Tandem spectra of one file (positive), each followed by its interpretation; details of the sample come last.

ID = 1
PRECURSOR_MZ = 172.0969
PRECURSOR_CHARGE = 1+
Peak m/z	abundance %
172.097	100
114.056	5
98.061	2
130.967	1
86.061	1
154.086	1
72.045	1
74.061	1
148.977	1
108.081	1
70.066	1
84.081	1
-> Peaks explained: 154.086 C8H12NO2+, 114.056 C5H8NO2+, 98.061 C5H8NO+, 86.061 C4H8NO+, 74.061 C3H8NO+, 72.045 C3H6NO+. The ion is C8H14NO3+.
Structure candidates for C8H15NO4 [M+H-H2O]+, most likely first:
CC1C(O)C(O)C2C(O)C(O)CN12, p=0.24
castanospermine, OC1CN2CCC(O)C2C(O)C1O, p=0.04
1,7.alpha.-Diepialexine, OCC1C(O)C(O)C2C(O)CCN12, p=0.03
not listed, p=0.69

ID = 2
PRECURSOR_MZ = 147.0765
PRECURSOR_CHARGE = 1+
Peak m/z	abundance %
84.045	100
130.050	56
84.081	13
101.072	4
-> Glutamine, NC(=O)CCC(N)C(=O)O; C5H10N2O3, [M+H]+. No standard was run. Class: Carboxylic acids and derivatives.
Structure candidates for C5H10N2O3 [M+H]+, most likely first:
Glutamine, NC(=O)CCC(N)C(=O)O, p=0.93
not listed, p=0.07

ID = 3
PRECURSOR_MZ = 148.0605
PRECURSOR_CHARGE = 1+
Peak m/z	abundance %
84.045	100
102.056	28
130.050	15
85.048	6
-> Peaks explained: 130.050 C5H8NO3+, 102.056 C4H8NO2+, 84.045 C4H6NO+. Putatively glutamic acid (C5H9NO4, [M+H]+): C(N)(CCC(=O)O)C(=O)O A positional isomer or stereoisomer could give the same spectrum.

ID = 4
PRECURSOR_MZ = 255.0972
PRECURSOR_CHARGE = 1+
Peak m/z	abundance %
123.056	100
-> [M]+, C11H15N2O5, NC(=O)c1ccc[n+](C2OC(CO)C(O)C2O)c1, Nicotinamide riboside [level 2].

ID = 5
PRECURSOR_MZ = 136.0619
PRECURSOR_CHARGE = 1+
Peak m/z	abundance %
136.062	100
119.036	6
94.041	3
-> Peaks explained: 119.036 C5H3N4+, 94.041 C4H4N3+. The ion is C5H6N5+.

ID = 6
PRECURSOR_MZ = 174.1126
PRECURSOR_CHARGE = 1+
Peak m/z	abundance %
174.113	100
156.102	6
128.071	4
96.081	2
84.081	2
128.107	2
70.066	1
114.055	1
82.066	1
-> Peaks explained: 156.102 C8H14NO2+, 128.071 C6H10NO2+. The ion is C8H16NO3+.

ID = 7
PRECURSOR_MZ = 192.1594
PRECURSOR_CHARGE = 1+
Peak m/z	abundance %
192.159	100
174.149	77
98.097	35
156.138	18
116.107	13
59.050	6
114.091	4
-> Main product ions: 174.149 C9H20NO2+, 98.097 C6H12N+. C9H21NO3, seen as [M+H]+. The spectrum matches Triisopropanolamine, CC(O)CN(CC(C)O)CC(C)O (MSI level 2). A positional isomer or stereoisomer could give the same spectrum.

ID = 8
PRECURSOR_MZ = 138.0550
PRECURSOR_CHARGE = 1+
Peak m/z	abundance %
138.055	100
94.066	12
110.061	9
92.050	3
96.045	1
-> Main product ions: 110.061 C6H8NO+, 94.066 C6H8N+, 92.050 C6H6N+. The ion is C7H8NO2+.

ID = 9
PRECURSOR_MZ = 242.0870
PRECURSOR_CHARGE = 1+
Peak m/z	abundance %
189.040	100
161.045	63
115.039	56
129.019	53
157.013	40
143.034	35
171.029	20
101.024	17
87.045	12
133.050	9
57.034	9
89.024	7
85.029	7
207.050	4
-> Fragment formulas: 189.040 C7H9O6+, 161.045 C6H9O5+, 157.013 C6H5O5+, 143.034 C6H7O4+, 129.019 C5H5O4+, 115.039 C5H7O3+. C7H16NO8+; most likely C7H12O8 as [M+NH4]+. No structure assigned.
Structure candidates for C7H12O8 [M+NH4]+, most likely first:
2,3,5-trihydroxy-4-methoxyhexanedioic acid, COC(C(O)C(=O)O)C(O)C(O)C(=O)O, p=0.07
3,4,5,6-tetrahydroxy-4-methoxyoxane-2-carboxylic acid, COC1(O)C(O)C(O)OC(C(=O)O)C1O, p=0.04
3,4,5,6-tetrahydroxy-3-methoxyoxane-2-carboxylic acid, COC1(O)C(C(=O)O)OC(O)C(O)C1O, p=0.04
2,3,4-trihydroxy-5-methoxyhexanedioic acid, COC(C(=O)O)C(O)C(O)C(O)C(=O)O (in silico), p=0.03
not listed, p=0.82

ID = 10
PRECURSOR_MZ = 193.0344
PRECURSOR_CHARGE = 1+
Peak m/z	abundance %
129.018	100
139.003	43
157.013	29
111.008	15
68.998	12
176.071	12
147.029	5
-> The precursor loses H4O2 (two waters) to 157.013, CH2O2 (formic acid (or H2O + CO)) to 147.029. Neutral formula C6H8O7 ([M+H]+); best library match Citric acid, SMILES O=C(O)CC(O)(CC(=O)O)C(=O)O. No standard was run, so an isomer is possible.

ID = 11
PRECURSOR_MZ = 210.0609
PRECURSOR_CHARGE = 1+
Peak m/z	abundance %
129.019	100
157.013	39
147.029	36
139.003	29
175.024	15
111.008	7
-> Main product ions: 157.013 C6H5O5+, 147.029 C5H7O5+, 129.019 C5H5O4+. [M+NH4]+ of Citric acid (C6H8O7); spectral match. O=C(O)CC(O)(CC(=O)O)C(=O)O No standard was run, so an isomer is possible.

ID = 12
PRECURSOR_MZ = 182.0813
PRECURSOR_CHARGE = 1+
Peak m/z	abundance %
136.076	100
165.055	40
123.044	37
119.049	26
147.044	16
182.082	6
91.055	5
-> Fragments: 165.055 C9H9O3+, 136.076 C8H10NO+, 123.044 C7H7O2+. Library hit: Tyrosine; C9H11NO3; [M+H]+; NC(Cc1ccc(O)cc1)C(=O)O.

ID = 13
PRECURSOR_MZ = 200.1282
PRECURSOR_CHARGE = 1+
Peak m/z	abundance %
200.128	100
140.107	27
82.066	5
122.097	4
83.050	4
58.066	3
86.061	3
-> Fragments: 140.107 C8H14NO+, 122.097 C8H12N+, 82.066 C5H8N+. The ion is C10H18NO3+.

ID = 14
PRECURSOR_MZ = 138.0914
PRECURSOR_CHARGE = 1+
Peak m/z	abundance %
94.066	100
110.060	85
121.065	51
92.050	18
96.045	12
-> Fragments: 121.065 C8H9O+, 110.060 C6H8NO+, 94.066 C6H8N+, 92.050 C6H6N+. The ion is C8H12NO+.

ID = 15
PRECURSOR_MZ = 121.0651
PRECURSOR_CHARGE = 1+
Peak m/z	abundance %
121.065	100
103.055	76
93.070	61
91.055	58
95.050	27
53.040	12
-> Main product ions: 103.055 C8H7+, 93.070 C7H9+, 91.055 C7H7+. The ion is C8H9O+.

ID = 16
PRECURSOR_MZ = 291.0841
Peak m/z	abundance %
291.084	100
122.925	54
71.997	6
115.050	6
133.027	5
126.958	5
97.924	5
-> No annotation.

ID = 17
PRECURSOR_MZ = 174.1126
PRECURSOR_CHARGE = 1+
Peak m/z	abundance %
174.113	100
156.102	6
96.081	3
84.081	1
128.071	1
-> Fragments: 156.102 C8H14NO2+, 128.071 C6H10NO2+, 96.081 C6H10N+, 84.081 C5H10N+. C8H16NO3+; most likely C8H15NO3 as [M+H]+. No structure assigned.
Structure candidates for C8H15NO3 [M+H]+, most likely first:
swainsonine, OC1CN2CCCC(O)C2C1O, p=0.32
not listed, p=0.68

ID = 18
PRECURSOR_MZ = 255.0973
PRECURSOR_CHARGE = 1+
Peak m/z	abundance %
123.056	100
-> Level 2: Nicotinamide riboside | C11H15N2O5 | [M]+ | NC(=O)c1ccc[n+](C2OC(CO)C(O)C2O)c1.

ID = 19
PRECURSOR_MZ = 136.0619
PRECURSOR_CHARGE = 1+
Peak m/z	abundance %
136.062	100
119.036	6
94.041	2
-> Fragment formulas: 119.036 C5H3N4+, 94.041 C4H4N3+. The ion is C5H6N5+.

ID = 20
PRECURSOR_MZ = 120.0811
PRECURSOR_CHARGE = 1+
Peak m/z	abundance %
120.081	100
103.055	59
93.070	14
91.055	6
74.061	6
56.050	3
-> Fragment formulas: 103.055 C8H7+, 93.070 C7H9+. The ion is C8H10N+.

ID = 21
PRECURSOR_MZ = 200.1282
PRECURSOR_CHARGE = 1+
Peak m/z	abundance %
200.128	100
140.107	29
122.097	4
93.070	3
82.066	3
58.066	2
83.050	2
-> Assigned ions: 140.107 C8H14NO+, 122.097 C8H12N+, 93.070 C7H9+. The ion is C10H18NO3+.
Structure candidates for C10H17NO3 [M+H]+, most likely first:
3-Hydroxy-6-acetoxytropane, CC(=O)OC1CC2CC(O)CC1N2C, p=0.11
3alpha-acetoxy-6beta-hydroxytropane, CC(=O)OC1CC2CC(O)C(C1)N2C, p=0.03
not listed, p=0.86

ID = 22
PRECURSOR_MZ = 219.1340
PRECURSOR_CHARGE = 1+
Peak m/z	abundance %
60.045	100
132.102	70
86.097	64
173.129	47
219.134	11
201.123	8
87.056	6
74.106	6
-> Fragment formulas: 132.102 C6H14NO2+, 60.045 C2H6NO+. Putatively Serylleucine (C9H18N2O4, [M+H]+): CC(C)CC(NC(=O)C(N)CO)C(=O)O No standard was run, so an isomer is possible. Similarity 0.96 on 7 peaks.

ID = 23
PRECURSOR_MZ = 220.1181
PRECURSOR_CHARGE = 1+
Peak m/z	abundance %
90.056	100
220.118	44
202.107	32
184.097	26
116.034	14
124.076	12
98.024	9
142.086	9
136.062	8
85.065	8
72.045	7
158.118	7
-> The precursor loses H2O (water) to 202.107, H4O2 (two waters) to 184.097. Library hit: pantothenic acid; C9H17NO5; [M+H]+; CC(C)(CO)C(O)C(=O)NCCC(=O)O. A positional isomer or stereoisomer could give the same spectrum.

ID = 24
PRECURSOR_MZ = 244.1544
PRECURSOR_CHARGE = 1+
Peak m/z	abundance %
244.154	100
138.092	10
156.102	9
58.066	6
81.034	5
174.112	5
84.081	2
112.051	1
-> Fragment formulas: 156.102 C8H14NO2+, 138.092 C8H12NO+, 58.066 C3H8N+. The ion is C12H22NO4+.

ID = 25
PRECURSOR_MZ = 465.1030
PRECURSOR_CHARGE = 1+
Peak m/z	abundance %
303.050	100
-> The ion is C21H21O12+. Class: Flavonoids.
